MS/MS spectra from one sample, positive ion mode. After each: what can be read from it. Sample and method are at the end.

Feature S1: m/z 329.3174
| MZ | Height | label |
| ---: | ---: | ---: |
| 115.087 | 6 | C5H11N2O+ |
| 130.087 | 2 |  |
| 147.114 | 2 |  |
| 240.233 | 2 |  |
| 268.214 | 1 |  |
| 268.265 | 100 | C17H34NO+ loss of C2H7NO |
| 329.320 | 16 | C19H41N2O2+ precursor |
Call: The ion is C19H41N2O2+. tR 454 s.
Structure candidates for C19H40N2O2 [M+H]+, most likely first: N,N-dimethyl-3-(tetradecanoylamino)propan-1-amine oxide, CCCCCCCCCCCCCC(=O)NCCC[N+](C)(C)[O-] (0.20) | not listed (0.80)

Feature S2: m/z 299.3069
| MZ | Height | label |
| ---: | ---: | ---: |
| 268.264 | 100 | C17H34NO+ loss of CH5N |
| 268.315 | 1 |  |
| 282.280 | 16 | C18H36NO+ loss of NH3 |
| 299.307 | 76 | C18H39N2O+ precursor |
Call: Likely formula C18H38N2O ([M+H]+, ion C18H39N2O+). tR 459 s.
Structure candidates for C18H38N2O [M+H]+, most likely first: N-[3-(methylamino)propyl]tetradecanamide, CCCCCCCCCCCCCC(=O)NCCCNC (0.44) | not listed (0.56)

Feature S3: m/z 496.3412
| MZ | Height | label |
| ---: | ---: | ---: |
| 104.107 | 55 | C5H14NO+ |
| 117.055 | 6 | C5H9O3+ |
| 184.074 | 100 | C5H15NO4P+ |
| 184.104 | 1 |  |
| 258.111 | 3 |  |
| 313.275 | 3 |  |
| 419.257 | 1 |  |
| 478.331 | 10 | C24H49NO6P+ loss of H2O |
| 496.341 | 29 | C24H51NO7P+ precursor |
Call: Fragments are those of a lysophosphatidylcholine. Mass fits LPC 16:0, C24H50NO7P, as [M+H]+. tR 468 s.

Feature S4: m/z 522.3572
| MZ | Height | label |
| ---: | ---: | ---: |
| 104.107 | 55 | C5H14NO+ |
| 184.045 | 1 |  |
| 184.074 | 100 | C5H15NO4P+ |
| 184.098 | 2 |  |
| 258.111 | 3 |  |
| 339.291 | 3 |  |
| 504.347 | 10 | C26H51NO6P+ loss of H2O |
| 522.358 | 27 | C26H53NO7P+ precursor |
Call: Fragments are those of a lysophosphatidylcholine. Mass fits LPC 18:1, C26H52NO7P, as [M+H]+. tR 475 s.

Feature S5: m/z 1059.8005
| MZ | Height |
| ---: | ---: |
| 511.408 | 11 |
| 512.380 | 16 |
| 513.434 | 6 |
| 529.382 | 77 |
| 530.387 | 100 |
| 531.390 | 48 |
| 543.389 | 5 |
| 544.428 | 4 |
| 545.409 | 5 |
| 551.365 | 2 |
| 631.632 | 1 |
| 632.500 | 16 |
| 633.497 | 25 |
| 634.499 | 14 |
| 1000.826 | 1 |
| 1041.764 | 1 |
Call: Unassigned. tR 476 s.

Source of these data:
Organism: Homo sapiens
MS platform: LTQ Orbitrap Velos
Treatment: viral protein NSP5 C145A mutant plasmid
Strain: HEK293T
Material: cells
Time: 48 h
Dataset: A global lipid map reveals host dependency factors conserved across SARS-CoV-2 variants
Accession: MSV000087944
